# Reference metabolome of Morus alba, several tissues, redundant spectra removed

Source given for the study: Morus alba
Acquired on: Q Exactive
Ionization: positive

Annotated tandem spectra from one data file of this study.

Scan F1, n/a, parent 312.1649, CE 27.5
S (over 30%): 85.0290 [C4H5O2+]	145.0495 [C6H9O4+]. M (5 to 30%): 57.0342 [C3H5O+]	61.0291 [C2H5O2+]	69.0342 [C4H5O+]	69.0707 [C5H9+]	70.0657	81.0340 [C5H5O+]	81.0701 [C6H9+]	84.0812	87.0809 [C5H11O+]	91.0394 [C3H7O3+]	97.0289 [C5H5O2+]	99.0442 [C5H7O2+]	109.0288 [C6H5O2+]	127.0392 [C6H7O3+]	140.0706	141.0746	151.0391 [C8H7O3+]	163.0600 [C6H11O5+]	223.0743	251.0711.
-> Likely formula C12H22O8 ([M+NH4]+, ion C12H26NO8+). Confidence 0.94.

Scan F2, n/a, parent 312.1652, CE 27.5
S (over 30%): 85.0291 [C4H5O2+]	97.0290 [C5H5O2+]	145.0497 [C6H9O4+]. M (5 to 30%): 55.0188 [C3H3O+]	57.0344 [C3H5O+]	61.0293 [C2H5O2+]	69.0343 [C4H5O+]	69.0705 [C5H9+]	70.0658	81.0342 [C5H5O+]	84.0812	86.0971	87.0813 [C5H11O+]	91.0547 [C7H7+]	93.0703 [C7H9+]	109.0291 [C6H5O2+]	127.0393 [C6H7O3+]	137.0600 [C8H9O2+]	150.0551 [C8H8NO2+]	151.0390 [C8H7O3+]	163.0611 [C6H11O5+]	250.1077.
-> Likely formula C12H22O8 ([M+NH4]+, ion C12H26NO8+). Confidence 0.96.

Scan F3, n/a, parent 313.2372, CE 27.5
S (over 30%): 55.0551 [C4H7+]	57.0706 [C4H9+]	67.0550 [C5H7+]	69.0707 [C5H9+]	71.0862 [C5H11+]	79.0549 [C6H7+]	81.0706 [C6H9+]	83.0861 [C6H11+]	91.0547 [C7H7+]	93.0703 [C7H9+]	95.0860 [C7H11+]	105.0703 [C8H9+]	107.0858 [C8H11+]	109.1018 [C8H13+]	121.1013 [C9H13+]	277.2166 [C18H29O2+]. M (5 to 30%): 123.0806 [C8H11O+]	125.0963 [C8H13O+]	133.1012 [C10H13+]	139.1122 [C9H15O+]	145.1013 [C11H13+]	295.2266 [C18H31O3+].
-> The ion is C18H33O4+. Confidence 1.00.

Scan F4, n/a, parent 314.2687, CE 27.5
S (over 30%): 296.2583 [C18H34NO2+]	314.2688 [C18H36NO3+ precursor]. M (5 to 30%): 67.0550 [C5H7+]	70.0659 [C4H8N+]	81.0705 [C6H9+]	122.0967 [C8H12N+]	260.2372 [C18H30N+]	278.2478 [C18H32NO+]. W (up to 5%): 55.0550 [C4H7+]	59.0498 [C3H7O+]	69.0707 [C5H9+]	79.0549 [C6H7+]	91.0548 [C7H7+]	93.0704 [C7H9+]	94.0656 [C6H8N+]	95.0860 [C7H11+]	96.0812 [C6H10N+]	105.0704 [C8H9+]	108.0811 [C7H10N+]	109.1014 [C8H13+]	110.0968 [C7H12N+]	140.1068 [C8H14NO+].
-> Likely formula C18H35NO3 ([M+H]+, ion C18H36NO3+). Confidence 0.96.

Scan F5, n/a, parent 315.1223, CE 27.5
S (over 30%): 179.0702 [C10H11O3+]. M (5 to 30%): 91.0548 [C7H7+]	119.0493 [C8H7O+]. W (up to 5%): 121.0650	137.0598	151.0753	161.0598.
-> The ion is C18H19O5+. Confidence 1.00.

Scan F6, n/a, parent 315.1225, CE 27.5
S (over 30%): 163.0755 [C10H11O2+]	297.1123 [C18H17O4+]	315.1227 [C18H19O5+ precursor]. M (5 to 30%): 79.0550 [C6H7+]	91.0549 [C7H7+]	95.0196	95.0498 [C6H7O+]	105.0703 [C8H9+]	107.0496 [C7H7O+]	119.0495 [C8H7O+]	123.0444 [C7H7O2+]	135.0441 [C8H7O2+]	147.0442 [C9H7O2+]	179.0705 [C10H11O3+]	187.0755 [C12H11O2+]. W (up to 5%): 77.0091	81.0705	103.0546 [C8H7+]	137.0598 [C8H9O2+]	161.0597	269.1169	282.0885.
-> The ion is C18H19O5+. Confidence 0.99.

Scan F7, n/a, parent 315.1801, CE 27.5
S (over 30%): 55.0551 [C4H7+]	57.0344 [C3H5O+]	69.0343 [C4H5O+]	71.0499 [C4H7O+]	79.0550 [C6H7+]	81.0704 [C6H9+]	85.0290 [C4H5O2+]	91.0547 [C7H7+]	93.0706 [C7H9+]	95.0861 [C7H11+]	105.0703 [C8H9+]	107.0859 [C8H11+]	119.0859 [C9H11+]	131.0859 [C10H11+]	143.0858 [C11H11+]	145.1012 [C11H13+]	147.0803 [C10H11O+]	165.1280 [C11H17O+]	173.0962 [C12H13O+]	183.0803 [C13H11O+]	207.0802	253.0859.
-> The ion is C16H27O6+. Confidence 0.99.

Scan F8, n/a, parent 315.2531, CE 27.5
S (over 30%): 55.0551 [C4H7+]	57.0708 [C4H9+]	67.0551 [C5H7+]	69.0708 [C5H9+]	79.0550 [C6H7+]	81.0706 [C6H9+]	83.0863 [C6H11+]	93.0705 [C7H9+]	95.0862 [C7H11+]	97.0653 [C6H9O+]	107.0860 [C8H11+]	109.1018 [C8H13+]	121.1015 [C9H13+]	135.1170 [C10H15+]	205.1953 [C15H25+]	223.2059 [C15H27O+]. M (5 to 30%): 57.0345 [C3H5O+]	97.1017 [C7H13+]	123.1168 [C9H15+]	149.1325 [C11H17+]	187.1125	297.2424 [C18H33O3+].
-> Likely formula C18H34O4 ([M+H]+, ion C18H35O4+). Likely class: Glycerolipids. Confidence 0.97.

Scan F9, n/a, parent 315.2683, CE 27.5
S (over 30%): 81.0706 [C6H9+]	95.0860 [C7H11+]	119.0859 [C9H11+]	145.1011 [C11H13+]	159.1169 [C12H15+]	315.2674 [C22H35O+ precursor]. M (5 to 30%): 55.0550 [C4H7+]	67.0551 [C5H7+]	69.0707 [C5H9+]	85.0654 [C5H9O+]	93.0703 [C7H9+]	105.0702 [C8H9+]	107.0861 [C8H11+]	109.1015 [C8H13+]	121.1016 [C9H13+]	131.0861 [C10H11+]	133.1012 [C10H13+]	149.1328 [C11H17+]	161.1329 [C12H17+]	173.1324 [C13H17+]	215.1789 [C16H23+]	297.2573 [C22H33+].
-> The ion is C22H35O+. Confidence 1.00.
Chance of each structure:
  Ganaxolone, CC(=O)C1CCC2C3CCC4CC(C)(O)CCC4(C)C3CCC12C as [M+H-H2O]+, p=0.22
  CC(=O)C1CCC2C3CC=C4CC(C)CCC4(C)C3CCC12C as [M+H]+, p=0.19
  CC(=O)C1CCC2C1(C)CCC1C3(C)CCC(O)CC3CCC12C as [M+H-H2O]+, p=0.07
  CC=C1CCC2C3CCC4CC(C)(O)CCC4(C)C3CC(O)C12C as [M+H-H2O]+, p=0.07
  CC(CO)C1CCC2C3CC=C4CC(O)CCC4(C)C3CCC12C as [M+H-H2O]+, p=0.07
  other, p=0.38

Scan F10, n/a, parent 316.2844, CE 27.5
S (over 30%): 280.2636 [C18H34NO+]	316.2845 [C18H38NO3+ precursor]. M (5 to 30%): 55.0551 [C4H7+]	67.0551 [C5H7+]	70.0659 [C4H8N+]	79.0550 [C6H7+]	81.0706 [C6H9+]	93.0704 [C7H9+]	95.0861 [C7H11+]	262.2531 [C18H32N+]	298.2737 [C18H36NO2+]. W (up to 5%): 56.0503 [C3H6N+]	69.0707 [C5H9+]	69.9788	71.0499 [C4H7O+]	74.0607 [C3H8NO+]	84.0813 [C5H10N+]	91.0549 [C7H7+]	96.0814 [C6H10N+]	98.0968 [C6H12N+]	107.0859 [C8H11+]	109.1016 [C8H13+].
-> Likely formula C18H37NO3 ([M+H]+, ion C18H38NO3+). Confidence 0.95.

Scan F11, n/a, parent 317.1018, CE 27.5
S (over 30%): 163.0390 [C9H7O3+]	181.0495 [C9H9O4+]. M (5 to 30%): 69.0343	79.0550	153.0181 [C7H5O4+]	281.0806 [C17H13O4+]	299.0909 [C17H15O5+]	302.0422. W (up to 5%): 67.0551	81.0705	95.0861	107.0495	229.0495	274.0470	285.0389.
-> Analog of 3-(3,4-Dihydroxyphenyl)-1-(2,4,6-trihydroxyphenyl)prop-2-en-1-one (O=C(C=Cc1ccc(O)c(O)c1)c1c(O)cc(O)cc1O); mass difference +28.0313, +C2H4. Ion C17H17O6+, neutral C17H16O6. Treat the relationship as a lead only.

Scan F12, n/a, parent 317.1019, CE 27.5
S (over 30%): 163.0390 [C9H7O3+]	181.0495 [C9H9O4+]. M (5 to 30%): 79.0549	281.0808 [C17H13O4+]	299.0919 [C17H15O5+]. W (up to 5%): 69.0342	81.0706	86.0971	91.0547	95.0497	107.0496	137.0595.
-> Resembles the [M+H]+ spectrum of 3-(3,4-Dihydroxyphenyl)-1-(2,4,6-trihydroxyphenyl)prop-2-en-1-one (O=C(C=Cc1ccc(O)c(O)c1)c1c(O)cc(O)cc1O, m/z 289.0707); the precursor differs by +C2H4. That gives C17H16O6 ([M+H]+). The scaffold is a hypothesis.
